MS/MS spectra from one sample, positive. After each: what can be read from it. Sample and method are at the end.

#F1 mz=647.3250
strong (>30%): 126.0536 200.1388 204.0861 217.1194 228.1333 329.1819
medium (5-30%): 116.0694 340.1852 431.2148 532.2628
C27H47N6O12+; most likely C27H46N6O12 as [M+H]+. No structure assigned. Retention 2.0 min.
Ranked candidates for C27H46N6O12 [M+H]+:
- 0.14 CC(=O)NC1C(NC(=O)CC(N)C(=O)NC(CC(C)C)C(=O)NC(C(=O)N2CCCC2C(=O)O)C(C)O)OC(CO)C(O)C1O (in silico)
- 0.86 none of these
Peak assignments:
- 116.0694 = C5H10NO2+
- 126.0536 = C6H8NO2+
- 200.1388 = C9H18N3O2+
- 217.1194 = C10H13N6+
- 228.1333 = C10H18N3O3+
- 340.1852 = C16H26N3O5+
- 431.2148 = C20H33NO9+•

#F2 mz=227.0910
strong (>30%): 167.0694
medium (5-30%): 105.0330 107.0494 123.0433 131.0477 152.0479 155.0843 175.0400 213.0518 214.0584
The ion is C11H15O5+. Retention 3.0 min.
Peak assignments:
- 105.0330 = C7H5O+
- 107.0494 = C7H7O+
- 123.0433 = C7H7O2+
- 131.0477 = C9H7O+ loss of C2H8O4
- 167.0694 = C9H11O3+ loss of C2H4O2

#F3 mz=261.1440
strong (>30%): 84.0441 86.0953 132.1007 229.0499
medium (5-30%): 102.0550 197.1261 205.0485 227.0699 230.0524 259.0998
C11H21N2O5+; most likely C11H20N2O5 as [M+H]+. No structure assigned. Likely class: Carboxylic acids and derivatives. Retention 0.7 min.
Ranked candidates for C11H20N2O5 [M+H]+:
- 0.15 Glu-Leu, CC(C)CC(NC(=O)C(N)CCC(=O)O)C(=O)O
- 0.05 glutamylisoleucine, CCC(C)C(NC(=O)C(N)CCC(=O)O)C(=O)O
- 0.80 none of these
Peak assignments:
- 84.0441 = C4H6NO+
- 86.0953 = C5H12N+
- 102.0550 = C4H8NO2+
- 132.1007 = C6H14NO2+

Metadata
Organism: Mus musculus
Acquired on: maXis
Study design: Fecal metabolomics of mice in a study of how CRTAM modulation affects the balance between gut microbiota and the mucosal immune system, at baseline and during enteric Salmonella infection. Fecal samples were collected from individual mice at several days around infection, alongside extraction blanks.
Time: day 11
Extract: 50% methanol
Health: unhealthy (Salmonella infected)
Treatment: Salmonella infection
Material: feces
Sex: female
Method: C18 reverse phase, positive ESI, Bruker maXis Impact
Dataset: SEED - Mouse Fecal Samples
MassIVE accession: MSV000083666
